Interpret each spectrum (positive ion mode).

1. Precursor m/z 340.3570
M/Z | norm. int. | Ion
95.0869 | 2.7 | 
114.1292 | 1.4 | 
128.1430 | 1.4 | C8H18N+
130.1591 | 14.8 | C8H20N+
154.1623 | 1.1 | 
210.2262 | 1.1 | 
214.2167 | 1.0 | 
228.1099 | 1.0 | 
228.2345 | 10.4 | 
229.2408 | 2.1 | 
232.0867 | 1.0 | 
256.2646 | 22.8 | C16H34NO+
257.2671 | 4.0 | 
284.2944 | 31.5 | C18H38NO+
285.2997 | 4.2 | 
285.3348 | 1.0 | 
338.3412 | 13.0 | 
340.3579 | 100.0 | C22H46NO+ (precursor)
What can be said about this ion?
Likely formula C22H45NO ([M+H]+, ion C22H46NO+). (p = 0.94). tR 8.8 min.

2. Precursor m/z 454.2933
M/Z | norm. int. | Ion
95.0862 | 3.7 | 
112.0748 | 3.6 | 
116.0709 | 25.9 | C5H10NO2+
129.0525 | 6.4 | 
149.1301 | 3.7 | 
155.0104 | 5.9 | C3H8O5P+
158.0810 | 13.1 | C7H12NO3+
211.1314 | 4.3 | C12H19O3+
239.2386 | 4.9 | C16H31O+
257.2493 | 4.9 | C16H33O2+
282.2810 | 24.3 | C18H36NO+
283.2793 | 7.2 | 
313.2174 | 3.2 | 
313.2706 | 100.0 | 
314.2796 | 19.3 | 
315.2773 | 5.0 | 
380.3130 | 19.0 | 
398.3212 | 23.9 | 
Best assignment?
Lipid: LPE 16:0 (C21H44NO7P, [M+H]+). Branching and the place of the chain on the backbone are not determined. tR 6.0 min.

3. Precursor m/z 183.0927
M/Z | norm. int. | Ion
115.0551 | 15.4 | C9H7+
116.0598 | 3.0 | 
140.0504 | 1.0 | C10H6N+
141.0570 | 0.7 | 
142.0668 | 5.8 | 
143.0666 | 1.6 | 
155.0630 | 1.0 | 
156.0835 | 1.3 | 
164.1099 | 0.7 | 
166.0621 | 1.6 | 
167.0610 | 1.2 | C11H7N2+
168.0682 | 8.8 | C11H8N2+•
181.0758 | 0.5 | 
183.0928 | 100.0 | C12H11N2+ (precursor)
Identity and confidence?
Ion formula C12H11N2+; adduct and structure open. Likely class: Harmala alkaloids. (p = 1.00). tR 2.8 min.

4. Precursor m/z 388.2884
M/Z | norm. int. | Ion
102.0564 | 28.0 | 
104.0532 | 63.8 | C4H10NS+
105.0407 | 5.5 | 
133.0318 | 86.2 | C5H9O2S+
135.0143 | 6.3 | 
135.0370 | 5.3 | 
149.0210 | 6.8 | 
150.0593 | 100.0 | C5H12NO2S+
165.1502 | 6.0 | 
219.1727 | 8.4 | 
234.1965 | 5.5 | 
264.2708 | 6.4 | C18H34N+
265.2675 | 5.3 | 
294.2798 | 25.6 | C19H36NO+
294.3159 | 18.0 | 
340.2861 | 44.0 | C20H38NO3+
341.2863 | 8.5 | 
344.7016 | 6.5 | 
What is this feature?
Tentative: Met-C16:0 (C21H41NO3S, [M+H]+), CCCCCCCCCCCCCCCC(=O)NC(CCSC)C(=O)O, or a close isomer. Chain, branch and double-bond positions are not determined. tR 7.4 min.

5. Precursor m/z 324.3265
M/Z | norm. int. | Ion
242.2489 | 100.0 | C15H32NO+
243.2519 | 17.6 | 
324.3268 | 16.3 | C21H42NO+ (precursor)
What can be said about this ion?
Likely formula C21H41NO ([M+H]+, ion C21H42NO+). (p = 0.99). tR 8.0 min.
Chance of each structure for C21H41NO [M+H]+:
  CCCCCCCCCCCCCCC(=O)NC1CCCCC1 (in silico) (23%)
  none of these (77%)

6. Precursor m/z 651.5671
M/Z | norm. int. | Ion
115.0867 | 100.0 | C5H11N2O+
116.0724 | 19.7 | 
133.0970 | 11.0 | C5H13N2O2+
141.0675 | 5.9 | 
159.0787 | 9.7 | 
237.2207 | 12.4 | C16H29O+
333.2887 | 14.6 | C21H37N2O+
339.2631 | 6.9 | C19H35N2O3+
351.3010 | 42.1 | C21H39N2O2+
352.2878 | 20.6 | C24H36N2+•
353.2958 | 5.4 | C24H37N2+
357.2756 | 10.1 | C19H37N2O4+
369.3123 | 31.3 | C21H41N2O3+
370.3143 | 10.2 | 
375.2852 | 7.4 | C19H39N2O5+
387.3247 | 7.4 | C21H43N2O4+
397.3388 | 7.7 | 
651.5660 | 25.1 | C39H75N2O5+ (precursor)
What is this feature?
Likely formula C39H74N2O5 ([M+H]+, ion C39H75N2O5+). (p = 0.93). tR 11.9 min.
Chance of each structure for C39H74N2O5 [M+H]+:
  CCCCCCCCC=CCCCCCCCC(=O)OC(CCCCCCCCCCCCC)CC(=O)NC(CCCN)C(=O)O (in silico) (9%)
  CCCCCCCCC=CCCCCCCCC(=O)OC(CCCCCCCC)CCCCCCC(=O)NC(CCCN)C(=O)O (7%)
  none of these (84%)

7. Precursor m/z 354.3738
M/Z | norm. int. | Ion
95.0834 | 0.9 | 
102.0932 | 1.6 | 
116.1073 | 1.1 | 
158.1542 | 0.7 | 
166.9875 | 1.0 | 
186.1845 | 1.0 | 
214.2183 | 0.8 | 
228.2412 | 0.8 | 
256.2551 | 0.8 | 
270.2788 | 10.0 | C17H36NO+
271.2871 | 2.6 | 
272.2883 | 1.0 | 
284.2960 | 30.6 | C18H38NO+
285.2995 | 6.7 | 
352.3571 | 1.6 | 
354.3740 | 100.0 | C23H48NO+ (precursor)
What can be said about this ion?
Likely formula C23H47NO ([M+H]+, ion C23H48NO+). (p = 0.95). tR 8.7 min.

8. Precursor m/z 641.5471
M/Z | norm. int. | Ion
115.0874 | 100.0 | C5H11N2O+
116.0700 | 19.7 | C5H10NO2+
133.0970 | 8.4 | C5H13N2O2+
141.0665 | 17.7 | C6H9N2O2+
159.0773 | 7.9 | C6H11N2O3+
173.0922 | 14.2 | C7H13N2O3+
235.2052 | 11.9 | C16H27O+
339.2958 | 21.2 | 
349.2832 | 33.5 | 
350.2728 | 11.0 | C24H34N2+•
357.2689 | 9.6 | 
367.2938 | 18.3 | C21H39N2O3+
368.2887 | 18.1 | 
385.3060 | 68.7 | C21H41N2O4+
386.3094 | 18.4 | 
403.3195 | 34.5 | C21H43N2O5+
639.5358 | 19.3 | 
641.5453 | 49.7 | C37H73N2O6+ (precursor)
Identity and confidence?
Likely formula C37H72N2O6 ([M+H]+, ion C37H73N2O6+). (p = 0.92). tR 10.3 min.

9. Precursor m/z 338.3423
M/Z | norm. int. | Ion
199.9651 | 4.6 | 
256.2631 | 100.0 | C16H34NO+
257.2666 | 18.5 | 
336.3240 | 12.4 | 
338.3399 | 17.7 | C22H44NO+ (precursor)
Which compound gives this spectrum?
Likely formula C22H43NO ([M+H]+, ion C22H44NO+). Likely class: Fatty Acyls. (p = 0.97). tR 8.3 min.
Chance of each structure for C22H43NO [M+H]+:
  N-cyclohexylhexadecanamide, CCCCCCCCCCCCCCCC(=O)NC1CCCCC1 (62%)
  none of these (38%)

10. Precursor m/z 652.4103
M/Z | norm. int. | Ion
133.0858 | 100.0 | C6H13O3+
173.0900 | 8.1 | 
175.0944 | 8.1 | 
177.1141 | 59.6 | C11H15NO+•
197.1109 | 8.2 | 
197.1315 | 8.0 | C15H17+
213.1276 | 16.7 | C15H17O+
221.1461 | 12.6 | 
240.1336 | 19.4 | 
309.2001 | 13.3 | 
315.1058 | 8.6 | C14H19O8+
316.1151 | 8.2 | 
339.2110 | 9.2 | C26H27+
423.1567 | 10.9 | 
456.8563 | 8.2 | 
622.0414 | 10.5 | 
635.3807 | 15.4 | C28H59O15+
636.4001 | 10.9 | 
What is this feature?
Ion formula C28H62NO15+; adduct and structure open. (p = 0.92). tR 3.3 min.

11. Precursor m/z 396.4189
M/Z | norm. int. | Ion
128.1449 | 0.5 | 
130.1597 | 6.1 | C8H20N+
138.1307 | 0.9 | 
144.1391 | 0.9 | C8H18NO+
157.1488 | 0.5 | 
284.2957 | 2.8 | C18H38NO+
285.2960 | 0.9 | 
338.3429 | 0.5 | 
340.3568 | 13.8 | C22H46NO+
341.3582 | 3.1 | 
342.3676 | 0.6 | 
394.4008 | 0.7 | 
396.4203 | 100.0 | C26H54NO+ (precursor)
What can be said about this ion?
Likely formula C26H53NO ([M+H]+, ion C26H54NO+). (p = 0.95). tR 9.8 min.
Chance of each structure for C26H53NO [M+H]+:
  N,N-dibutyloctadecanamide, CCCCCCCCCCCCCCCCCC(=O)N(CCCC)CCCC (24%)
  N,N-bis(2-methylpropyl)octadecanamide, CCCCCCCCCCCCCCCCCC(=O)N(CC(C)C)CC(C)C (21%)
  N,N-di(butan-2-yl)octadecanamide, CCCCCCCCCCCCCCCCCC(=O)N(C(C)CC)C(C)CC (4%)
  none of these (51%)

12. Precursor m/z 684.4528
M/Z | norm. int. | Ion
153.0667 | 6.3 | C7H9N2O2+
157.0640 | 3.8 | 
173.1284 | 24.5 | C8H17N2O2+
183.1763 | 7.0 | 
201.1249 | 10.4 | C9H17N2O3+
224.1392 | 4.1 | C11H18N3O2+
245.1865 | 15.6 | C12H25N2O3+
266.2120 | 100.0 | C16H28NO2+
267.2136 | 18.5 | 
270.1440 | 10.0 | C12H20N3O4+
288.1564 | 4.3 | C12H22N3O5+
335.2332 | 28.2 | C19H31N2O3+
336.2378 | 6.7 | 
353.2432 | 8.7 | C19H33N2O4+
394.2673 | 4.3 | 
404.2548 | 14.4 | C22H34N3O4+
405.2563 | 4.6 | 
422.2657 | 15.0 | C22H36N3O5+
What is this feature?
Likely formula C34H61N5O9 ([M+H]+, ion C34H62N5O9+). Likely class: Peptidomimetics. (p = 0.97). tR 6.0 min.
Chance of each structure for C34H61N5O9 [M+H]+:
  Stephensiolide K, CCCCCCCCCCCC(=O)NC1C(=O)NC(CO)C(=O)NC(CO)C(=O)NC(C(C)CC)C(=O)NC(C(C)CC)C(=O)OC1C (10%)
  none of these (90%)

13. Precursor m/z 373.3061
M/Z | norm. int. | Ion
97.0788 | 3.3 | 
97.0994 | 4.5 | 
113.0725 | 10.3 | 
115.0871 | 100.0 | C5H11N2O+
116.0711 | 48.7 | C5H10NO2+
117.0741 | 4.7 | 
133.0978 | 11.0 | C5H13N2O2+
141.0649 | 3.6 | 
158.0825 | 3.8 | 
223.2085 | 6.0 | 
240.2366 | 3.2 | 
319.2827 | 3.9 | 
337.2835 | 3.9 | 
338.2677 | 9.7 | C20H36NO3+
339.2720 | 3.9 | 
355.2973 | 3.9 | 
356.2850 | 5.8 | 
357.2799 | 3.7 | 
Identity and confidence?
Likely formula C20H40N2O4 ([M+H]+, ion C20H41N2O4+). Likely class: Carboxylic acids and derivatives. (p = 0.97). tR 5.1 min.
Chance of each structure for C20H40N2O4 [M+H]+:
  CCCCCCCCCCCCC(O)CC(=O)NC(CCCN)C(=O)O (in silico) (18%)
  none of these (82%)

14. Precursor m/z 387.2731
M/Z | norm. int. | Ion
172.1341 | 4.9 | C9H18NO2+
173.1438 | 2.3 | 
178.1211 | 24.2 | C9H17NNaO+
178.2100 | 2.3 | 
179.1234 | 2.8 | 
205.1320 | 100.0 | C10H18N2NaO+
206.1360 | 11.1 | 
Which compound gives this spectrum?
Ion formula C20H36N4NaO2+; adduct and structure open. (p = 0.98). tR 3.5 min.

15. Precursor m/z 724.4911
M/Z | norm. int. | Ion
109.0999 | 3.6 | 
117.0713 | 10.8 | C9H9+
131.0849 | 9.4 | C10H11+
137.1338 | 4.4 | C10H17+
138.1370 | 3.2 | 
163.1519 | 3.5 | 
199.1511 | 3.1 | 
241.1976 | 3.8 | 
251.2380 | 7.5 | C17H31O+
259.2066 | 5.0 | C18H27O+
294.2722 | 4.1 | 
313.1989 | 2.6 | 
325.2763 | 6.3 | 
551.5023 | 6.5 | C35H67O4+
583.4738 | 100.0 | C38H63O4+
584.4758 | 40.8 | 
585.4749 | 6.8 | 
722.4364 | 3.0 | 
What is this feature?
Lipid: PE 35:5 (C40H70NO8P, [M+H]+). Sum composition; the individual chains are not resolved. tR 8.9 min.

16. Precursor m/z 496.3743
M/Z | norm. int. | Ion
113.1174 | 11.4 | 
154.1584 | 26.5 | C10H20N+
158.1175 | 56.1 | C8H16NO2+
181.1593 | 73.3 | C12H21O+
225.1969 | 55.2 | C13H25N2O+
253.1942 | 11.9 | C19H25+
266.2497 | 100.0 | C17H32NO+
267.2484 | 32.2 | 
271.1982 | 35.3 | 
284.2596 | 35.3 | C17H34NO2+
285.2626 | 16.2 | 
294.2438 | 35.7 | C18H32NO2+
312.2512 | 17.5 | C18H34NO3+
354.6985 | 10.1 | 
355.2997 | 38.0 | C25H39O+
356.2983 | 17.2 | 
383.2917 | 12.0 | 
468.3870 | 36.9 | 
Annotation?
Likely formula C27H49N3O5 ([M+H]+, ion C27H50N3O5+). (p = 0.94). tR 6.5 min.

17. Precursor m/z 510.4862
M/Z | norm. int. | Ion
95.0861 | 2.8 | 
187.0299 | 2.1 | 
254.1798 | 3.8 | 
254.2497 | 100.0 | C16H32NO+
254.2977 | 4.6 | 
255.2501 | 21.3 | 
256.2607 | 2.1 | 
268.2618 | 3.2 | 
272.2594 | 15.3 | C16H34NO2+
273.2580 | 4.8 | C20H33+
282.2804 | 34.8 | C18H36NO+
282.3386 | 2.2 | 
283.2769 | 5.9 | 
300.3028 | 2.9 | 
427.3818 | 2.2 | 
445.3213 | 2.1 | 
508.4541 | 2.3 | 
What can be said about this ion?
Likely formula C32H63NO3 ([M+H]+, ion C32H64NO3+). (p = 0.94). tR 10.2 min.
Chance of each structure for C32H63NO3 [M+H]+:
  2-(hexadecanoylamino)ethyl tetradecanoate, CCCCCCCCCCCCCCCC(=O)NCCOC(=O)CCCCCCCCCCCCC (19%)
  CCCCCCCCCCCCCCCC(=O)OCCNC(=O)CCCCCCCCCCCCC (in silico) (8%)
  N-(2-hydroxyethyl)-N-tetradecanoylhexadecanamide, CCCCCCCCCCCCCCCC(=O)N(CCO)C(=O)CCCCCCCCCCCCC (4%)
  none of these (69%)

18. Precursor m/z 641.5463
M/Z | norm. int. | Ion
113.0732 | 11.4 | 
115.0872 | 100.0 | C5H11N2O+
116.0727 | 21.4 | 
159.0760 | 9.5 | C6H11N2O3+
174.0791 | 5.5 | 
339.3027 | 9.9 | 
349.2846 | 25.4 | C21H37N2O2+
350.2780 | 9.9 | 
367.2920 | 18.0 | 
368.2838 | 17.7 | 
369.2939 | 5.5 | 
371.3251 | 8.6 | C21H43N2O3+
385.3049 | 45.0 | C21H41N2O4+
386.3049 | 16.5 | 
403.3191 | 20.4 | C21H43N2O5+
404.3155 | 6.3 | 
639.5515 | 6.0 | 
641.5389 | 35.7 | 
Which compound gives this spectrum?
Likely formula C37H72N2O6 ([M+H]+, ion C37H73N2O6+). (p = 0.94). tR 11.9 min.

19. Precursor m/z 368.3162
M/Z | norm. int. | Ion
95.0859 | 9.6 | C7H11+
97.0593 | 5.9 | 
97.0997 | 8.5 | 
107.0857 | 7.9 | C8H11+
109.1008 | 5.8 | C8H13+
116.1054 | 15.1 | 
121.1023 | 6.1 | C9H13+
123.1163 | 8.1 | C9H15+
132.1026 | 100.0 | C6H14NO2+
133.1021 | 7.0 | C10H13+
135.1193 | 15.8 | 
137.1333 | 6.3 | C10H17+
162.1336 | 8.0 | 
191.1440 | 11.2 | C13H19O+
237.2132 | 5.9 | 
255.1377 | 5.8 | 
284.3002 | 11.1 | 
287.8302 | 7.0 | 
Which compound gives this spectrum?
Likely formula C22H41NO3 ([M+H]+, ion C22H42NO3+). Likely class: Carboxylic acids and derivatives. (p = 0.92). tR 7.7 min.

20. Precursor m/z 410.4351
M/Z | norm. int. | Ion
102.0937 | 2.3 | 
198.1845 | 2.1 | 
206.1021 | 14.7 | 
207.1017 | 3.0 | 
256.2663 | 4.3 | 
257.2734 | 2.2 | 
284.2966 | 100.0 | C18H38NO+
285.3038 | 17.0 | 
286.3000 | 3.1 | 
326.3448 | 27.0 | 
327.3509 | 6.4 | 
391.3098 | 2.2 | 
408.4246 | 9.3 | 
410.4321 | 2.3 | 
Annotation?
Likely formula C27H55NO ([M+H]+, ion C27H56NO+). Likely class: Fatty Acyls. (p = 0.96). tR 9.6 min.
Chance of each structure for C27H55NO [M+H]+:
  N-nonyloctadecanamide, CCCCCCCCCCCCCCCCCC(=O)NCCCCCCCCC (13%)
  N-(7-methyloctyl)octadecanamide, CCCCCCCCCCCCCCCCCC(=O)NCCCCCCC(C)C (4%)
  none of these (83%)

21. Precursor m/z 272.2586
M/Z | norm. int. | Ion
95.0854 | 12.4 | C7H11+
95.1050 | 4.1 | 
109.1004 | 9.1 | C8H13+
110.0979 | 2.2 | 
123.1112 | 3.4 | 
137.1345 | 2.4 | 
159.0847 | 2.9 | 
211.2091 | 2.7 | 
254.2172 | 4.7 | 
254.2477 | 100.0 | C16H32NO+
255.2329 | 68.9 | C16H31O2+
256.2361 | 9.9 | 
272.2609 | 4.0 | C16H34NO2+ (precursor)
Annotation?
Likely formula C16H33NO2 ([M+H]+, ion C16H34NO2+). (p = 0.95). tR 6.2 min.
Chance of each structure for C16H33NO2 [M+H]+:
  Myristoyl Ethanolamide, CCCCCCCCCCCCCC(=O)NCCO (17%)
  none of these (83%)

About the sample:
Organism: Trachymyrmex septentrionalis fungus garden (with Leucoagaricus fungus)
Instrument: maXis
Study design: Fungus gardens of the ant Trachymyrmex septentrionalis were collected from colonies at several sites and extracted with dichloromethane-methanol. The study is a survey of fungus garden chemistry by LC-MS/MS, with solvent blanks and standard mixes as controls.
Health: healthy
Latitude and longitude as deposited: 34.58 N, 78.45 W
Material: fungus garden
Setting: North Carolina (colony collection site)
Method: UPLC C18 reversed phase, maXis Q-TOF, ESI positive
Extract: dichloromethane-methanol 2:1
Data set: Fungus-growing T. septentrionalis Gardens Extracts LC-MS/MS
